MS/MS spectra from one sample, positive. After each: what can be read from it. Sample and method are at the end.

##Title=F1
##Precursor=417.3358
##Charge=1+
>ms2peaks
> 81.0704 [100%] C6H9+
> 83.0861 [45%] C6H11+
> 93.0703 [55%] C7H9+
> 95.0859 [90%] C7H11+
> 97.1016 [45%] C7H13+
> 105.0702 [41%] C8H9+
> 107.0858 [43%] C8H11+
> 109.1014 [59%] C8H13+
> 119.0857 [48%] C9H11+
> 121.1013 [42%]
> 133.1012 [38%]
> 151.1116 [40%] C10H15O+
> 399.3255 [51%] C27H43O2+ (loss of H2O)
> 417.3365 [71%] precursor
//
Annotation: Ion formula C27H45O3+; adduct and structure open. Retention 4.9 min.

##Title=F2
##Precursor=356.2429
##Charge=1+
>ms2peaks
> 81.0704 [9%] C6H9+
> 83.0860 [6%] C6H11+
> 84.0449 [37%] C4H6NO+
> 93.0703 [6%] C7H9+
> 95.0859 [12%] C7H11+
> 102.0553 [30%] C4H8NO2+
> 109.1014 [11%] C8H13+
> 121.1013 [9%]
> 130.0499 [89%] C5H8NO3+
> 135.1167 [7%] C10H15+
> 148.0603 [100%] C5H10NO4+
> 149.0639 [6%]
> 186.1850 [14%] C11H24NO+ (loss of C8H10O4)
> 258.2059 [9%] C14H28NO3+ (loss of C5H6O2)
//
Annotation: Ion formula C19H34NO5+; adduct and structure open. Likely class: Carboxylic acids and derivatives. Retention 5.0 min.

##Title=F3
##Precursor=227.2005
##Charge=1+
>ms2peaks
> 81.0704 [62%] C6H9+ (loss of C8H18O2)
> 83.0860 [80%] C6H11+ (loss of C8H16O2)
> 93.0703 [50%] C7H9+ (loss of C7H18O2)
> 95.0859 [99%] C7H11+ (loss of C7H16O2)
> 97.1015 [100%] C7H13+ (loss of C7H14O2)
> 107.0858 [58%] C8H11+ (loss of C6H16O2)
> 109.1014 [67%] C8H13+ (loss of C6H14O2)
> 111.0807 [33%] C7H11O+ (loss of C7H16O)
> 121.1013 [63%]
> 125.0961 [83%]
> 135.1168 [94%]
> 163.1116 [44%]
> 189.1120 [36%]
> 191.1792 [78%] C14H23+ (loss of 2 H2O)
//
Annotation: Ion formula C14H27O2+; adduct and structure open. Retention 4.9 min.

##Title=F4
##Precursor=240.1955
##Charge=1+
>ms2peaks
> 81.0704 [6%] C6H9+ (loss of C8H17NO2)
> 93.0703 [6%] C7H9+ (loss of C7H17NO2)
> 95.0859 [9%] C7H11+ (loss of C7H15NO2)
> 107.0858 [10%] C8H11+ (loss of C6H15NO2)
> 109.1014 [5%] C8H13+ (loss of C6H13NO2)
> 113.0599 [8%] C6H9O2+ (loss of C8H17N)
> 121.1013 [7%]
> 135.0804 [5%]
> 152.1067 [5%] C9H14NO+ (loss of C5H12O)
> 170.1174 [9%] C9H16NO2+ (loss of C5H10)
> 177.1636 [6%] C13H21+ (loss of CH5NO2)
> 212.2006 [7%] C13H26NO+ (loss of CO)
> 222.1849 [23%] C14H24NO+ (loss of H2O)
> 240.1955 [100%] precursor
//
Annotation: Ion formula probably C14H26NO2+. Retention 4.8 min.

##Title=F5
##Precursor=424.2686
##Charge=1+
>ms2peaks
> 81.0704 [27%] C6H9+
> 84.0449 [54%] C4H6NO+
> 93.0703 [29%] C7H9+
> 95.0859 [23%] C7H11+
> 99.0808 [23%] C6H11O+
> 102.0553 [62%] C4H8NO2+
> 107.0858 [24%] C8H11+
> 121.1013 [28%]
> 130.0499 [64%] C5H8NO3+
> 135.1168 [33%] C10H15+
> 148.0603 [96%] C5H10NO4+
> 151.1116 [18%] C10H15O+
> 179.1429 [100%] C12H19O+
> 277.2159 [58%] C18H29O2+ (loss of C5H9NO4)
//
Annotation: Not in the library, but it fragments like FA 16:3 amide of glutamic acid offset by +44.0262 = +C2H4O. Formula C23H37NO6, [M+H]+. Treat the relationship as a lead only. Retention 4.8 min.

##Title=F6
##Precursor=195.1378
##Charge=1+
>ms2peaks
> 79.0548 [39%] C6H7+ (loss of C6H12O2)
> 81.0704 [100%] C6H9+ (loss of C6H10O2)
> 83.0496 [21%] C5H7O+ (loss of C7H12O)
> 91.0546 [28%] C7H7+ (loss of C5H12O2)
> 93.0703 [78%] C7H9+ (loss of C5H10O2)
> 95.0859 [45%] C7H11+ (loss of C5H8O2)
> 107.0858 [33%] C8H11+ (loss of C4H8O2)
> 117.0700 [21%] C9H9+ (loss of C3H10O2)
> 131.0855 [22%] C10H11+ (loss of C2H8O2)
> 133.1011 [31%]
> 135.1167 [41%] C10H15+ (loss of C2H4O2)
> 149.1324 [35%] C11H17+ (loss of CH2O2)
> 159.1166 [33%] C12H15+ (loss of 2 H2O)
> 195.1377 [45%] precursor
//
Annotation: Ion formula C12H19O2+; adduct and structure open. Retention 4.9 min.

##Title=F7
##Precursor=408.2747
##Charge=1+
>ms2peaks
> 81.0704 [9%] C6H9+
> 84.0449 [35%] C4H6NO+
> 93.0703 [7%] C7H9+
> 95.0860 [8%] C7H11+
> 102.0553 [25%] C4H8NO2+
> 107.0858 [7%] C8H11+
> 121.1013 [7%]
> 130.0499 [63%] C5H8NO3+
> 135.1168 [6%] C10H15+
> 148.0604 [100%] C5H10NO4+
> 149.0639 [6%]
> 243.2106 [8%] C18H27+ (loss of C5H11NO5)
> 261.2210 [18%] C18H29O+ (loss of C5H9NO4)
> 408.2775 [5%] precursor
//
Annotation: Level 3: related to FA 20:3 amide of glutamic acid, with -C2H4 (-28.0313 Da). Likely C23H37NO5, observed as [M+H]+. Probably C2H4 fewer (chain two carbons shorter); the site is not known. Retention 4.8 min.

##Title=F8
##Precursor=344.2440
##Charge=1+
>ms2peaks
> 79.0548 [36%] C6H7+
> 81.0704 [48%] C6H9+
> 83.0860 [42%] C6H11+
> 91.0547 [30%] C7H7+
> 93.0703 [53%] C7H9+
> 95.0859 [100%] C7H11+
> 107.0858 [36%] C8H11+
> 109.1014 [59%] C8H13+
> 119.0857 [36%] C9H11+
> 121.1013 [56%]
> 125.0962 [41%]
> 133.1011 [34%]
> 139.1116 [31%] C9H15O+
> 163.1116 [30%] C11H15O+ (loss of C7H19NO4)
//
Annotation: C18H34NO5+; most likely C18H30O5 as [M+NH4]+. No structure assigned. Retention 5.0 min.

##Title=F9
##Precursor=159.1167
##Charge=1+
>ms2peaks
> 79.0547 [4%] C6H7+ (loss of C6H8)
> 81.0704 [5%] C6H9+ (loss of C6H6)
> 91.0546 [11%] C7H7+ (loss of C5H8)
> 93.0703 [3%] C7H9+ (loss of C5H6)
> 95.0859 [2%] C7H11+ (loss of C5H4)
> 105.0701 [11%] C8H9+ (loss of C4H6)
> 117.0700 [35%] C9H9+ (loss of C3H6)
> 118.0728 [4%]
> 119.0856 [2%] C9H11+ (loss of C3H4)
> 131.0855 [38%] C10H11+ (loss of C2H4)
> 132.0888 [5%]
> 133.1011 [2%]
> 157.1011 [2%]
> 159.1166 [100%] precursor
//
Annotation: Ion formula C12H15+; adduct and structure open. May be an in-source fragment of F6. Retention 4.9 min.

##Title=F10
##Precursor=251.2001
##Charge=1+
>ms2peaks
> 79.0548 [37%] C6H7+ (loss of C10H20O2)
> 81.0704 [92%] C6H9+ (loss of C10H18O2)
> 93.0703 [100%] C7H9+ (loss of C9H18O2)
> 95.0859 [92%] C7H11+ (loss of C9H16O2)
> 107.0858 [92%] C8H11+ (loss of C8H16O2)
> 109.1014 [59%] C8H13+ (loss of C8H14O2)
> 121.1013 [69%]
> 135.0804 [38%] C9H11O+ (loss of C7H16O)
> 135.1167 [41%] C10H15+ (loss of C6H12O2)
> 149.0959 [48%] C10H13O+ (loss of C6H14O)
> 191.1792 [53%] C14H23+ (loss of C2H4O2)
> 215.1791 [33%] C16H23+ (loss of 2 H2O)
> 233.1897 [37%] C16H25O+ (loss of H2O)
> 251.2002 [61%] precursor
//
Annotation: Ion formula C16H27O2+; adduct and structure open. Retention 4.7 min.

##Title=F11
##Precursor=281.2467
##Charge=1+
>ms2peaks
> 81.0704 [90%] C6H9+
> 83.0860 [85%] C6H11+ (loss of C12H22O2)
> 93.0703 [29%] C7H9+ (loss of C11H24O2)
> 95.0859 [100%] C7H11+ (loss of C11H22O2)
> 97.1015 [78%] C7H13+ (loss of C11H20O2)
> 107.0858 [31%] C8H11+ (loss of C10H22O2)
> 109.1014 [64%] C8H13+ (loss of C10H20O2)
> 111.1170 [30%] C8H15+ (loss of C10H18O2)
> 121.1012 [31%]
> 123.1169 [33%] C9H15+ (loss of C9H18O2)
> 133.1011 [37%]
> 147.1167 [30%] C11H15+ (loss of C7H18O2)
> 245.2260 [39%] C18H29+ (loss of 2 H2O)
> 263.2361 [27%]
//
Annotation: Ion formula C18H33O2+; adduct and structure open. Likely class: Fatty Acyls. Retention 5.0 min.

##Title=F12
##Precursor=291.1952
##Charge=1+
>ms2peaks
> 85.0653 [36%] C5H9O+
> 95.0495 [49%] C6H7O+ (loss of C12H20O2)
> 95.0859 [24%] C7H11+ (loss of C11H16O3)
> 99.0808 [96%] C6H11O+ (loss of C12H16O2)
> 107.0494 [27%] C7H7O+ (loss of C11H20O2)
> 137.0961 [24%] C9H13O+ (loss of C9H14O2)
> 151.1117 [53%] C10H15O+ (loss of C8H12O2)
> 175.1116 [42%] C12H15O+ (loss of C6H12O2)
> 177.0909 [22%] C11H13O2+ (loss of C7H14O)
> 179.1065 [23%] C11H15O2+ (loss of C7H12O)
> 193.1222 [68%] C12H17O2+ (loss of C6H10O)
> 245.1897 [36%] C17H25O+ (loss of CH2O2)
> 273.1846 [35%] C18H25O2+ (loss of H2O)
> 291.1950 [100%] precursor
//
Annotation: Ion formula C18H27O3+; adduct and structure open. Retention 4.9 min.

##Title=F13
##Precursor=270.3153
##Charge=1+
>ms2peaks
> 81.0703 [1%]
> 85.1017 [2%] C6H13+ (loss of C12H27N)
> 95.0859 [1%]
> 97.1016 [1%] C7H13+ (loss of C11H27N)
> 102.1280 [2%] C6H16N+ (loss of C12H24)
> 109.1014 [1%]
> 116.1072 [1%]
> 125.0962 [1%]
> 158.1900 [1%] C10H24N+ (loss of C8H16)
> 170.1173 [2%]
> 186.2214 [16%] C12H28N+ (loss of C6H12)
> 187.2249 [2%]
> 226.2160 [1%]
> 270.3151 [100%] precursor
//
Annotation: Ion formula C18H40N+; adduct and structure open. Likely class: Organonitrogen compounds. Retention 4.9 min.

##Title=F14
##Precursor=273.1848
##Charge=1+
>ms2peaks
> 81.0704 [31%] C6H9+ (loss of C12H16O2)
> 91.0546 [32%] C7H7+ (loss of C11H18O2)
> 95.0859 [30%] C7H11+ (loss of C11H14O2)
> 99.0808 [28%] C6H11O+ (loss of C12H14O)
> 105.0702 [84%] C8H9+ (loss of C10H16O2)
> 119.0856 [38%] C9H11+ (loss of C9H14O2)
> 131.0855 [35%] C10H11+ (loss of C8H14O2)
> 133.1011 [41%]
> 145.1010 [37%] C11H13+ (loss of C7H12O2)
> 147.1167 [35%] C11H15+ (loss of C7H10O2)
> 159.1166 [32%] C12H15+ (loss of C6H10O2)
> 245.1897 [88%] C17H25O+ (loss of CO)
> 257.1902 [32%]
> 273.1847 [100%] precursor
//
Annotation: Ion formula C18H25O2+; adduct and structure open. May be an in-source fragment of F12. Retention 4.9 min.

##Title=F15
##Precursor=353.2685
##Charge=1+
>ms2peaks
> 79.0548 [43%] C6H7+
> 81.0704 [100%] C6H9+
> 93.0703 [76%] C7H9+
> 95.0859 [99%] C7H11+
> 107.0858 [68%] C8H11+
> 109.1014 [69%] C8H13+
> 121.1013 [61%]
> 135.1168 [57%] C10H15+
> 149.1323 [45%] C11H17+
> 213.1481 [38%] C12H21O3+ (loss of C9H16O)
> 261.2210 [72%] C18H29O+ (loss of C3H8O3)
> 277.2159 [88%] C18H29O2+ (loss of C3H8O2)
> 335.2582 [44%] C21H35O3+ (loss of H2O)
> 336.2544 [51%]
//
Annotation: C21H37O4+; most likely C21H36O4 as [M+H]+. No structure assigned. Retention 5.0 min.

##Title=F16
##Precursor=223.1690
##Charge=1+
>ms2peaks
> 79.0548 [49%] C6H7+ (loss of C8H16O2)
> 81.0704 [70%] C6H9+ (loss of C8H14O2)
> 83.0860 [28%] C6H11+ (loss of C8H12O2)
> 93.0703 [81%] C7H9+ (loss of C7H14O2)
> 95.0495 [26%] C6H7O+ (loss of C8H16O)
> 95.0859 [100%] C7H11+ (loss of C7H12O2)
> 97.0651 [41%] C6H9O+ (loss of C8H14O)
> 107.0858 [73%] C8H11+ (loss of C6H12O2)
> 109.1014 [44%] C8H13+ (loss of C6H10O2)
> 111.0807 [65%] C7H11O+ (loss of C7H12O)
> 121.1013 [92%]
> 135.1168 [45%] C10H15+ (loss of C4H8O2)
> 177.1636 [64%] C13H21+ (loss of CH2O2)
> 223.1658 [25%]
//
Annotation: Ion formula C14H23O2+; adduct and structure open. Retention 4.7 min.

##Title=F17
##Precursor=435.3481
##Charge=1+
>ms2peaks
> 81.0704 [100%] C6H9+
> 83.0861 [33%] C6H11+
> 93.0703 [54%] C7H9+
> 95.0860 [92%] C7H11+
> 97.1016 [39%] C7H13+
> 105.0702 [32%] C8H9+
> 107.0858 [42%] C8H11+
> 109.1014 [57%] C8H13+
> 116.0708 [34%]
> 121.1013 [39%]
> 123.1170 [35%] C9H15+
> 125.0962 [30%]
> 135.1168 [31%] C10H15+
> 139.1118 [37%] C9H15O+
//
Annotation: Ion formula C27H47O4+; adduct and structure open. Retention 4.9 min.

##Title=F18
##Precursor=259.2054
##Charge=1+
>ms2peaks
> 105.0702 [63%] C8H9+ (loss of C10H18O)
> 119.0857 [22%] C9H11+ (loss of C9H16O)
> 131.0855 [23%] C10H11+ (loss of C8H16O)
> 133.1012 [22%]
> 143.0854 [22%] C11H11+ (loss of C7H16O)
> 145.1011 [25%] C11H13+ (loss of C7H14O)
> 147.1167 [50%] C11H15+ (loss of C7H12O)
> 159.1167 [22%] C12H15+ (loss of C6H12O)
> 161.1323 [72%] C12H17+ (loss of C6H10O)
> 173.1322 [35%] C13H17+ (loss of C5H10O)
> 175.1480 [23%] C13H19+ (loss of C5H8O)
> 185.1323 [22%] C14H17+ (loss of C4H10O)
> 241.1947 [54%] C18H25+ (loss of H2O)
> 259.2053 [100%] precursor
//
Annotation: Ion formula C18H27O+; adduct and structure open. Likely class: Fatty Acyls. Retention 4.9 min.

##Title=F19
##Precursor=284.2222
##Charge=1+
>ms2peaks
> 81.0704 [13%] C6H9+
> 83.0860 [11%] C6H11+
> 86.0969 [20%] C5H12N+ (loss of C11H18O3)
> 95.0859 [16%] C7H11+ (loss of C9H19NO3)
> 97.1015 [10%] C7H13+ (loss of C9H17NO3)
> 107.0858 [9%] C8H11+ (loss of C8H19NO3)
> 109.1014 [15%] C8H13+ (loss of C8H17NO3)
> 132.1018 [10%] C6H14NO2+ (loss of C10H16O)
> 133.1028 [9%]
> 189.1635 [12%] C14H21+ (loss of C2H9NO3)
> 207.1741 [10%] C14H23O+ (loss of C2H7NO2)
> 224.2006 [13%] C14H26NO+ (loss of C2H4O2)
> 242.2110 [22%] C14H28NO2+ (loss of C2H2O)
> 284.2215 [100%] precursor
//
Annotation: Ion formula C16H30NO3+; adduct and structure open. Retention 4.9 min.

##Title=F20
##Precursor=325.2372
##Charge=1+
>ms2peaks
> 81.0704 [58%] C6H9+
> 85.0652 [32%] C5H9O+
> 93.0703 [29%] C7H9+
> 95.0859 [66%] C7H11+
> 97.1015 [24%] C7H13+
> 107.0857 [27%] C8H11+
> 109.1014 [49%] C8H13+
> 121.1012 [28%]
> 125.0961 [46%]
> 137.0960 [28%] C9H13O+ (loss of C10H20O3)
> 155.1064 [37%] C9H15O2+ (loss of C10H18O2)
> 207.1377 [29%] C13H19O2+ (loss of C6H14O2)
> 273.1844 [30%] C18H25O2+ (loss of CH8O2)
> 291.1949 [100%] C18H27O3+ (loss of CH6O)
//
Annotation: C19H33O4+; most likely C19H32O4 as [M+H]+. No structure assigned. Retention 4.9 min.

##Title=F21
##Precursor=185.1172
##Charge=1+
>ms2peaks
> 79.0548 [29%] C6H7+ (loss of C4H10O3)
> 81.0704 [33%] C6H9+ (loss of C4H8O3)
> 85.0289 [13%] C4H5O2+ (loss of C6H12O)
> 93.0703 [53%] C7H9+ (loss of C3H8O3)
> 95.0859 [18%] C7H11+ (loss of C3H6O3)
> 107.0858 [34%] C8H11+ (loss of C2H6O3)
> 121.1012 [69%]
> 125.0961 [25%]
> 131.0855 [19%] C10H11+ (loss of 3 H2O)
> 139.1116 [100%] C9H15O+ (loss of CH2O2)
> 140.1149 [13%]
> 149.0959 [37%] C10H13O+ (loss of 2 H2O)
> 167.1064 [14%] C10H15O2+ (loss of H2O)
> 185.1171 [44%] precursor
//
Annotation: Ion formula C10H17O3+; adduct and structure open. Retention 4.7 min.

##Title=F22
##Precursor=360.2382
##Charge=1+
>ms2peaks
> 81.0704 [21%] C6H9+
> 106.0502 [23%]
> 107.0858 [30%] C8H11+
> 109.1014 [74%] C8H13+
> 125.0961 [77%]
> 133.1011 [100%]
> 151.0754 [22%] C9H11O2+
> 151.1116 [96%] C10H15O+
> 155.1064 [32%] C9H15O2+
> 167.0701 [20%] C9H11O3+ (loss of C9H23NO3)
> 169.1221 [42%] C10H17O2+ (loss of C8H17NO4)
> 173.1171 [70%] C9H17O3+ (loss of C9H17NO3)
> 197.1170 [20%] C11H17O3+ (loss of C7H17NO3)
> 215.1275 [68%] C11H19O4+ (loss of C7H15NO2)
//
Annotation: Ion formula C18H34NO6+; adduct and structure open. Retention 5.0 min.

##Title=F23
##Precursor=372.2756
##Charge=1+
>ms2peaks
> 79.0548 [35%] C6H7+
> 81.0340 [46%] C5H5O+
> 81.0704 [59%] C6H9+
> 93.0703 [55%] C7H9+
> 95.0496 [32%] C6H7O+
> 95.0859 [100%] C7H11+
> 105.0702 [31%] C8H9+
> 107.0858 [38%] C8H11+
> 109.1014 [37%] C8H13+
> 113.0963 [32%] C7H13O+
> 119.0857 [31%] C9H11+
> 121.1013 [48%]
> 133.1012 [38%]
> 139.1117 [32%] C9H15O+
//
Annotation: C20H38NO5+; most likely C20H34O5 as [M+NH4]+. No structure assigned. Retention 4.8 min.
Possible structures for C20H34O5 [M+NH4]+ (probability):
CCOC(=O)CCCCCCCC1OC1CC1OC1CC1OC1CC (0.19)
something else (0.81)

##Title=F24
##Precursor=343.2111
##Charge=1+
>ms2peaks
> 81.0704 [24%] C6H9+
> 93.0703 [28%] C7H9+
> 95.0859 [74%] C7H11+
> 107.0858 [25%] C8H11+
> 109.1014 [100%] C8H13+
> 121.1012 [24%]
> 125.0961 [56%]
> 133.1011 [22%]
> 137.0960 [34%] C9H13O+
> 155.1064 [52%] C9H15O2+ (loss of C9H16O4)
> 163.1115 [27%] C11H15O+ (loss of C7H16O5)
> 189.1119 [50%] C9H17O4+ (loss of C9H14O2)
> 227.1274 [38%] C12H19O4+ (loss of C6H12O2)
> 325.2007 [24%] C18H29O5+ (loss of H2O)
//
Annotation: Ion formula C18H31O6+; adduct and structure open. Retention 5.0 min.

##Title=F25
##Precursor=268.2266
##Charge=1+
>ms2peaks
> 81.0704 [39%] C6H9+ (loss of C10H21NO2)
> 85.1017 [57%] C6H13+ (loss of C10H17NO2)
> 93.0703 [28%] C7H9+ (loss of C9H21NO2)
> 95.0859 [44%] C7H11+ (loss of C9H19NO2)
> 107.0858 [24%] C8H11+ (loss of C8H19NO2)
> 109.1014 [35%] C8H13+ (loss of C8H17NO2)
> 113.0963 [83%] C7H13O+ (loss of C9H17NO)
> 121.1013 [50%]
> 125.0961 [73%]
> 135.1167 [25%] C10H15+ (loss of C6H15NO2)
> 155.1064 [36%] C9H15O2+ (loss of C7H15N)
> 233.1897 [31%] C16H25O+ (loss of H2O + NH3)
> 251.2004 [100%] C16H27O2+ (loss of NH3)
> 268.2270 [30%] precursor
//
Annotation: Ion formula C16H30NO2+; adduct and structure open. Retention 4.8 min.

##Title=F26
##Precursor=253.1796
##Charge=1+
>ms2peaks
> 79.0548 [13%] C6H7+ (loss of C9H18O3)
> 81.0704 [41%] C6H9+ (loss of C9H16O3)
> 83.0860 [18%] C6H11+ (loss of C9H14O3)
> 93.0703 [28%] C7H9+ (loss of C8H16O3)
> 95.0859 [24%] C7H11+ (loss of C8H14O3)
> 97.0651 [13%] C6H9O+ (loss of C9H16O2)
> 97.1015 [12%] C7H13+ (loss of C8H12O3)
> 107.0858 [20%] C8H11+ (loss of C7H14O3)
> 121.1013 [15%]
> 133.1011 [15%]
> 135.1167 [11%] C10H15+ (loss of C5H10O3)
> 149.1324 [16%] C11H17+ (loss of C4H8O3)
> 217.1949 [15%]
> 253.1795 [100%] precursor
//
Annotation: Ion formula C15H25O3+; adduct and structure open. Retention 5.0 min.

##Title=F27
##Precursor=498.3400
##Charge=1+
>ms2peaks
> 81.0704 [42%] C6H9+
> 93.0703 [31%] C7H9+
> 95.0859 [37%] C7H11+
> 97.1016 [31%] C7H13+
> 107.0858 [27%] C8H11+
> 109.1014 [40%] C8H13+
> 125.0961 [46%]
> 154.1225 [44%] C9H16NO+
> 172.1330 [44%] C9H18NO2+
> 293.2103 [38%]
> 308.2215 [73%] C18H30NO3+ (loss of C9H18O4)
> 326.2323 [44%] C18H32NO4+ (loss of C9H16O3)
> 480.3324 [35%] C27H46NO6+ (loss of H2O)
> 498.3433 [100%] precursor
//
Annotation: Ion formula C27H48NO7+; adduct and structure open. Retention 4.9 min.

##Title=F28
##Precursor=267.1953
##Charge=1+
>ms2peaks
> 81.0704 [45%] C6H9+ (loss of C10H18O3)
> 93.0703 [36%] C7H9+ (loss of C9H18O3)
> 95.0859 [59%] C7H11+ (loss of C9H16O3)
> 99.0808 [31%] C6H11O+ (loss of C10H16O2)
> 107.0858 [32%] C8H11+ (loss of C8H16O3)
> 109.1014 [34%] C8H13+ (loss of C8H14O3)
> 119.0857 [29%] C9H11+ (loss of C7H16O3)
> 121.1013 [33%]
> 123.0805 [40%] C8H11O+ (loss of C8H16O2)
> 133.1011 [37%]
> 137.0960 [39%] C9H13O+ (loss of C7H14O2)
> 151.1116 [38%] C10H15O+ (loss of C6H12O2)
> 249.1846 [100%] C16H25O2+ (loss of H2O)
> 267.1949 [69%] precursor
//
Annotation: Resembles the [M+H-2H2O]+ spectrum of FA 18:2;O3 (m/z 293.2111); the precursor differs by -C2H2. Ion formula C16H27O3+. The link is tentative. Retention 5.0 min.

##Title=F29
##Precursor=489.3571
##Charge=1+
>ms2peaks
> 81.0694 [84%] C6H9+
> 83.0850 [37%] C6H11+
> 93.0692 [46%] C7H9+
> 95.0848 [70%] C7H11+
> 97.1004 [38%] C7H13+
> 107.0858 [40%] C8H11+
> 109.1014 [44%] C8H13+
> 119.0856 [37%] C9H11+
> 121.1012 [38%]
> 133.1011 [43%]
> 453.3356 [44%] C30H45O3+ (loss of 2 H2O)
> 471.3463 [100%] C30H47O4+ (loss of H2O)
> 472.3499 [45%]
> 489.3570 [91%] precursor
//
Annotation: Ion formula C30H49O5+; adduct and structure open. Retention 4.9 min.

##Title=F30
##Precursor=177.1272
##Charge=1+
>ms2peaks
> 79.0548 [18%] C6H7+ (loss of C6H10O)
> 81.0704 [31%] C6H9+ (loss of C6H8O)
> 91.0546 [18%] C7H7+ (loss of C5H10O)
> 93.0703 [37%] C7H9+ (loss of C5H8O)
> 95.0859 [23%] C7H11+ (loss of C5H6O)
> 107.0858 [15%] C8H11+ (loss of C4H6O)
> 117.0700 [13%] C9H9+ (loss of C3H8O)
> 121.1012 [20%]
> 131.0855 [14%] C10H11+ (loss of C2H6O)
> 133.1011 [28%]
> 135.1167 [16%] C10H15+ (loss of C2H2O)
> 149.1323 [18%] C11H17+ (loss of CO)
> 159.1167 [40%] C12H15+ (loss of H2O)
> 177.1272 [100%] precursor
//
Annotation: Ion formula C12H17O+; adduct and structure open. Retention 4.9 min.

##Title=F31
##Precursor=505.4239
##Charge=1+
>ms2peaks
> 81.0704 [39%] C6H9+
> 83.0860 [13%] C6H11+
> 93.0703 [14%] C7H9+
> 95.0859 [38%] C7H11+
> 97.1015 [11%] C7H13+
> 107.0858 [12%] C8H11+
> 109.1014 [23%] C8H13+
> 121.1013 [13%]
> 123.1169 [13%] C9H15+
> 133.1011 [11%]
> 135.1168 [12%] C10H15+
> 270.3150 [24%]
> 487.4123 [13%]
> 505.4244 [100%] precursor
//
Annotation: Ion formula C32H57O4+; adduct and structure open. Retention 5.0 min.

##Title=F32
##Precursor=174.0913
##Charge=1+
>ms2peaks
> 79.0548 [4%] C6H7+ (loss of C5H5NO)
> 91.0546 [7%] C7H7+ (loss of C4H5NO)
> 103.0545 [2%]
> 105.0702 [100%] C8H9+ (loss of C3H3NO)
> 106.0734 [10%]
> 107.0493 [4%] C7H7O+ (loss of C4H5N)
> 109.1014 [3%]
> 119.0857 [2%]
> 129.0699 [8%] C10H9+ (loss of CH3NO)
> 131.0854 [2%]
> 144.0807 [2%]
> 146.0960 [2%]
> 156.0806 [10%] C11H10N+ (loss of H2O)
> 174.0911 [36%] precursor
//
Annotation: Ion formula C11H12NO+; adduct and structure open. Retention 4.8 min.

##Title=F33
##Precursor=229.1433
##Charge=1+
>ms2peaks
> 81.0704 [22%] C6H9+ (loss of C6H12O4)
> 91.0546 [12%] C7H7+ (loss of C5H14O4)
> 105.0702 [17%] C8H9+ (loss of C4H12O4)
> 109.1014 [13%] C8H13+ (loss of C4H8O4)
> 119.0857 [15%] C9H11+ (loss of C3H10O4)
> 121.1013 [11%]
> 123.1169 [15%] C9H15+ (loss of C3H6O4)
> 125.0962 [12%]
> 147.1167 [73%] C11H15+ (loss of CH6O4)
> 148.1200 [11%]
> 157.1011 [14%] C12H13+ (loss of H8O4)
> 165.1274 [35%] C11H17O+ (loss of CH2O2 + H2O)
> 175.1116 [19%] C12H15O+ (loss of 3 H2O)
> 229.1430 [100%] precursor
//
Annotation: Ion formula C12H21O4+; adduct and structure open. Retention 4.8 min.

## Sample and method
Organism listed for the study: Homo sapiens
Mass spectrometer: Q Exactive
Preparation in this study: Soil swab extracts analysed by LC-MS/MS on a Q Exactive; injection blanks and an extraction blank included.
This injection: health: post rupture; material: soil beneath corpse left hip; time: 14 days since placement; treatment: corpse decomposition; setting: pine forest
Project: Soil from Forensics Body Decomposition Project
